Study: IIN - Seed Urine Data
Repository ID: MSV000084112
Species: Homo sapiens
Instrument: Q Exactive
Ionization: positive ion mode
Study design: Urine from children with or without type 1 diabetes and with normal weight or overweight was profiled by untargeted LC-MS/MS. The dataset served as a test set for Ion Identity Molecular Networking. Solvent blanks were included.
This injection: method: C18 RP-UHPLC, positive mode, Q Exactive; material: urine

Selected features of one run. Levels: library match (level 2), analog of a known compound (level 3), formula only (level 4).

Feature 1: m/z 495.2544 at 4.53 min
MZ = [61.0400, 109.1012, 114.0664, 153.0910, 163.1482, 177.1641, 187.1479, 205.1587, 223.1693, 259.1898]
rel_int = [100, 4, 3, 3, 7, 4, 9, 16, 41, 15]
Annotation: No annotation.

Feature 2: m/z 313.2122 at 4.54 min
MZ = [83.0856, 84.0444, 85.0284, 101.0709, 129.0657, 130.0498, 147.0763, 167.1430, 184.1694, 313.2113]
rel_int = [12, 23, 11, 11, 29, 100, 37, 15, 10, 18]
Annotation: The ion is C16H29N2O4+. Likely class: Carboxylic acids and derivatives.
Fragment ions: 83.0856 = C6H11+; 84.0444 = C4H6NO+; 85.0284 = C4H5O2+; 101.0709 = C4H9N2O+; 129.0657 = C5H9N2O2+ loss of C11H20O2; 130.0498 = C5H8NO3+ loss of C11H21NO; 147.0763 = C5H11N2O3+ loss of C11H18O; 167.1430 = C11H19O+ loss of C5H10N2O3; 184.1694 = C11H22NO+ loss of C5H7NO3; 313.2113 = precursor

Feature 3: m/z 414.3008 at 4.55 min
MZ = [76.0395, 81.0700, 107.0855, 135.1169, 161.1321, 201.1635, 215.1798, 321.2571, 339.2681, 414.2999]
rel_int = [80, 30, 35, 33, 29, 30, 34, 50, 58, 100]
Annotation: The ion is C26H40NO3+. Likely class: Steroids and steroid derivatives.
Fragment ions: 76.0395 = C2H6NO2+; 81.0700 = C6H9+; 107.0855 = C8H11+; 135.1169 = C10H15+; 161.1321 = C12H17+; 201.1635 = C15H21+; 215.1798 = C16H23+ loss of C10H17NO3; 321.2571 = C24H33+ loss of C2H7NO3; 339.2681 = C24H35O+ loss of C2H5NO2; 414.2999 = precursor

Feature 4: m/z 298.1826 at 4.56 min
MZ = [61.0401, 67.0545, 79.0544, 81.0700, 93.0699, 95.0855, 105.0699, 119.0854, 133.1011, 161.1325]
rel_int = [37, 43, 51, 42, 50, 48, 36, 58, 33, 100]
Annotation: The ion is best explained as C16H28NO2S+.
Fragment ions: 67.0545 = C5H7+; 79.0544 = C6H7+; 81.0700 = C6H9+; 93.0699 = C7H9+; 95.0855 = C7H11+; 105.0699 = C8H9+ loss of C8H19NO2S; 119.0854 = C9H11+ loss of C7H17NO2S; 133.1011 = C10H13+ loss of C6H15NO2S; 161.1325 = C12H17+ loss of C4H11NO2S

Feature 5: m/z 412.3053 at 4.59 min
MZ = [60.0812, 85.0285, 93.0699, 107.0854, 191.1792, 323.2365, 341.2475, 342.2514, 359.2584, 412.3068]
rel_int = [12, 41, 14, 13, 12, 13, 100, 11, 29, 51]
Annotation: [M+H]+ of CAR 16:2;O, C23H41NO5 (rule-based lipid annotation).
Fragment ions: 60.0812 = C3H10N+; 85.0285 = C4H5O2+; 93.0699 = C7H9+; 107.0854 = C8H11+; 191.1792 = C14H23+; 323.2365 = C23H31O+ loss of H11NO4; 341.2475 = C23H33O2+ loss of H9NO3; 359.2584 = C23H35O3+ loss of 2 H2O + NH3; 412.3068 = precursor

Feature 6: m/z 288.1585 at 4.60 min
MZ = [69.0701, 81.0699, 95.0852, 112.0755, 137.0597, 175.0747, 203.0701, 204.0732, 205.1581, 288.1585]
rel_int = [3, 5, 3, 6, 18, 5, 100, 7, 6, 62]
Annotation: The ion is C17H22NO3+. Likely class: Phenols.
Fragment ions: 81.0699 = C6H9+; 112.0755 = C6H10NO+ loss of C11H12O2; 137.0597 = C8H9O2+ loss of C9H13NO; 175.0747 = C11H11O2+ loss of C6H11NO; 203.0701 = C12H11O3+ loss of C5H11N; 205.1581 = C14H21O+ loss of C3HNO2; 288.1585 = precursor

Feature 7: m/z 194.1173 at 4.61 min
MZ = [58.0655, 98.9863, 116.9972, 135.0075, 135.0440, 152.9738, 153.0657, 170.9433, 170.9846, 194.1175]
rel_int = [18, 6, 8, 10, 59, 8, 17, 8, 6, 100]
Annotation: The ion is C11H16NO2+.
Fragment ions: 58.0655 = C3H8N+ loss of C8H8O2; 135.0440 = C8H7O2+ loss of C3H9N; 194.1175 = precursor

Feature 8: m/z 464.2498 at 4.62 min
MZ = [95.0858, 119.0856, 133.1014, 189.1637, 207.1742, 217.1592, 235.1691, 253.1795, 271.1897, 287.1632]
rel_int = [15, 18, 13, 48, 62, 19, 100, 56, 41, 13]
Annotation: Ion C21H38NO10+, likely [M+NH4]+ of C21H34O10; structure open.
Fragment ions: 95.0858 = C7H11+; 119.0856 = C9H11+; 133.1014 = C10H13+; 189.1637 = C14H21+; 207.1742 = C14H23O+; 217.1592 = C15H21O+; 235.1691 = C15H23O2+; 253.1795 = C15H25O3+; 271.1897 = C15H27O4+ loss of C6H11NO6; 287.1632 = C18H23O3+ loss of C3H15NO7

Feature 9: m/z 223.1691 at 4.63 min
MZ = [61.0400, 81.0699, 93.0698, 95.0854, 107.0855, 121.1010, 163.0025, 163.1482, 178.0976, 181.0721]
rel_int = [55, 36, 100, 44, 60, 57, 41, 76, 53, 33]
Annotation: The ion is C14H23O2+.
Fragment ions: 81.0699 = C6H9+ loss of C8H14O2; 93.0698 = C7H9+ loss of C7H14O2; 95.0854 = C7H11+ loss of C7H12O2; 107.0855 = C8H11+ loss of C6H12O2; 121.1010 = C9H13+ loss of C5H10O2; 163.1482 = C12H19+ loss of C2H4O2

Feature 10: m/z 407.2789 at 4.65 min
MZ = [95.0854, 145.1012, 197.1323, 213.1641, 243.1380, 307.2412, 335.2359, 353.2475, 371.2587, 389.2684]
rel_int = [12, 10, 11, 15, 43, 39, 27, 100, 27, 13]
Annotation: [M+H]+ of 3-alpha-7-beta-12-keto (C24H38O5); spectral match. CC(CCC(=O)O)C1CCC2C3C(O)CC4CC(O)CCC4(C)C3CC(=O)C12C. Class: Lipids and lipid-like molecules > Steroids and steroid derivatives.
Fragment ions: 95.0854 = C7H11+; 145.1012 = C11H13+; 197.1323 = C15H17+; 213.1641 = C16H21+ loss of C8H18O5; 307.2412 = C23H31+ loss of CH8O5; 335.2359 = C24H31O+ loss of H8O4; 353.2475 = C24H33O2+ loss of 3 H2O; 371.2587 = C24H35O3+ loss of 2 H2O; 389.2684 = C24H37O4+ loss of H2O

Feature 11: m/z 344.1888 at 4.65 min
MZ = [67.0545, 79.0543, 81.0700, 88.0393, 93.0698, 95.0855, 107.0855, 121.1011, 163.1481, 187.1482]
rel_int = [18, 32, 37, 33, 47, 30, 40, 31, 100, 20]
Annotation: Ion formula probably C17H30NO4S+.
Fragment ions: 67.0545 = C5H7+; 79.0543 = C6H7+; 81.0700 = C6H9+; 88.0393 = C3H6NO2+; 93.0698 = C7H9+; 95.0855 = C7H11+; 107.0855 = C8H11+; 121.1011 = C9H13+; 163.1481 = C12H19+ loss of C5H11NO4S; 187.1482 = C14H19+ loss of C3H11NO4S

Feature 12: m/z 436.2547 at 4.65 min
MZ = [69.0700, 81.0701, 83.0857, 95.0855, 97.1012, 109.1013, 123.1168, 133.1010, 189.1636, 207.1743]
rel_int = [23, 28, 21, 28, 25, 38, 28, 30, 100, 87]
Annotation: Ion C20H38NO9+, likely [M+NH4]+ of C20H34O9; structure open.
Fragment ions: 69.0700 = C5H9+; 81.0701 = C6H9+; 83.0857 = C6H11+; 95.0855 = C7H11+; 97.1012 = C7H13+; 109.1013 = C8H13+; 123.1168 = C9H15+; 133.1010 = C10H13+; 189.1636 = C14H21+; 207.1743 = C14H23O+

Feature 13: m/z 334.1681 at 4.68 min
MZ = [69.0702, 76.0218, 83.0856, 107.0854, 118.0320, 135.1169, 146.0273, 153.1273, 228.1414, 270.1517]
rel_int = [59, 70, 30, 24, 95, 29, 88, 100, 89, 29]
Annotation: Ion C15H28NO5S+, likely [M+H]+ of C15H27NO5S; structure open.
Fragment ions: 69.0702 = C5H9+; 76.0218 = C2H6NS+; 83.0856 = C6H11+; 107.0854 = C8H11+; 118.0320 = C4H8NOS+; 135.1169 = C10H15+ loss of C5H13NO5S; 146.0273 = C5H8NO2S+ loss of C10H20O3; 153.1273 = C10H17O+ loss of C5H11NO4S; 228.1414 = C12H22NOS+ loss of C3H6O4; 270.1517 = C14H24NO2S+ loss of CH2O2 + H2O
Structure candidates for C15H27NO5S [M+H]+, most likely first: 0.11 CCCCCCCC(CC(=O)O)SCC(NC(C)=O)C(=O)O (in silico); 0.04 CCCCCCCC(O)CC(=O)SCC(NC(C)=O)C(=O)O (in silico); 0.85 not listed

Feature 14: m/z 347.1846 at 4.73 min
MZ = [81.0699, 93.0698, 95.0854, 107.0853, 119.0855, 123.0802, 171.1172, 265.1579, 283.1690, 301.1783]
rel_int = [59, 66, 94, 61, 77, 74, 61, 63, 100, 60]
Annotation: No annotation.

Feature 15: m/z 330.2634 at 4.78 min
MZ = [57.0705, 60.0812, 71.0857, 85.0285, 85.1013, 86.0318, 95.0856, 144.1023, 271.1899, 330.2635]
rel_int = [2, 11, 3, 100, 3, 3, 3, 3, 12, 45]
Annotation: Fragments are those of a acylcarnitine. Mass fits CAR 11:0, C18H35NO4, as [M+H]+.
Fragment ions: 60.0812 = C3H10N+; 85.0285 = C4H5O2+; 271.1899 = C15H27O4+ loss of C3H9N; 330.2635 = precursor

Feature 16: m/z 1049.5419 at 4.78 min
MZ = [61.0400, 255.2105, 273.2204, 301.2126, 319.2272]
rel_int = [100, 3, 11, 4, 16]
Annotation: Not annotated.

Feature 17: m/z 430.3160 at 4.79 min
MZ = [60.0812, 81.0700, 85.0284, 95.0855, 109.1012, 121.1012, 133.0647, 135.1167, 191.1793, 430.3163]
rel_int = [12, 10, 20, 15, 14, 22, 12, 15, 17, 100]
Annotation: [M+H]+ of CAR 16:1;O2, C23H43NO6 (rule-based lipid annotation).
Fragment ions: 60.0812 = C3H10N+; 81.0700 = C6H9+; 85.0284 = C4H5O2+; 95.0855 = C7H11+; 109.1012 = C8H13+; 121.1012 = C9H13+; 133.0647 = C9H9O+; 135.1167 = C10H15+; 191.1793 = C14H23+; 430.3163 = precursor

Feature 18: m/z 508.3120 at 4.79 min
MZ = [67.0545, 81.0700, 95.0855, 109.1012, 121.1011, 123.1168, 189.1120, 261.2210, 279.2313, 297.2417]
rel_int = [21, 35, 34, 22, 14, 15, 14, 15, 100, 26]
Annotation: Ion C24H46NO10+, likely [M+NH4]+ of C24H42O10; structure open. Likely class: Fatty Acyls.
Fragment ions: 67.0545 = C5H7+; 81.0700 = C6H9+; 95.0855 = C7H11+; 109.1012 = C8H13+; 121.1011 = C9H13+; 123.1168 = C9H15+; 189.1120 = C9H17O4+; 261.2210 = C18H29O+; 279.2313 = C18H31O2+; 297.2417 = C18H33O3+
Structure candidates for C24H42O10 [M+NH4]+, most likely first: 0.11 12-Hydroxy-13-O-glucuronoside-octadec-9Z-enoate, CCCCCC(O)C(CC=CCCCCCCCC(=O)O)OC1OC(C(=O)O)C(O)C(O)C1O; 0.11 12-O-Glucuronoside-13-hydroxyoctadec-9Z-enoate, CCCCCC(OC1OC(C(=O)O)C(O)C(O)C1O)C(O)CC=CCCCCCCCC(=O)O; 0.06 9-Hydroxy-10-O-glucuronoside-12Z-octadecenoate, CCCCCC=CCC(OC1OC(C(=O)O)C(O)C(O)C1O)C(O)CCCCCCCC(=O)O; 0.04 10-Hydroxy-octadec-12Z-enoate-9-glucuronide, CCCCCC=CCC(O)C(CCCCCCCC(=O)O)OC1OC(C(=O)O)C(O)C(O)C1O; 0.68 not listed

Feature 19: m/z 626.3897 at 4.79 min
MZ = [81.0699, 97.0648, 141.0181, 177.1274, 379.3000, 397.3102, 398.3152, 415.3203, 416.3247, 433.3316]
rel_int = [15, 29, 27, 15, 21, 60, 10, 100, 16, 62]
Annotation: Ion C33H56NO10+, likely [M+NH4]+ of C33H52O10; structure open. Likely class: Steroids and steroid derivatives.
Fragment ions: 81.0699 = C6H9+; 97.0648 = C6H9O+; 141.0181 = C6H5O4+; 177.1274 = C12H17O+; 397.3102 = C27H41O2+; 415.3203 = C27H43O3+; 433.3316 = C27H45O4+ loss of C6H11NO6

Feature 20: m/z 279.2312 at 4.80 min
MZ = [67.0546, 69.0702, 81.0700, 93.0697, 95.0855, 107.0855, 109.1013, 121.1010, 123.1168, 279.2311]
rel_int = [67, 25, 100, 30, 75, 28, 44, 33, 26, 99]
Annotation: The ion is C18H31O2+. Likely class: Fatty Acyls. Co-elutes with 18, which gives this ion as a fragment: possibly formed in the source.
Fragment ions: 67.0546 = C5H7+; 69.0702 = C5H9+; 81.0700 = C6H9+ loss of C12H22O2; 93.0697 = C7H9+ loss of C11H22O2; 95.0855 = C7H11+ loss of C11H20O2; 107.0855 = C8H11+ loss of C10H20O2; 109.1013 = C8H13+ loss of C10H18O2; 121.1010 = C9H13+ loss of C9H18O2; 123.1168 = C9H15+ loss of C9H16O2; 279.2311 = precursor
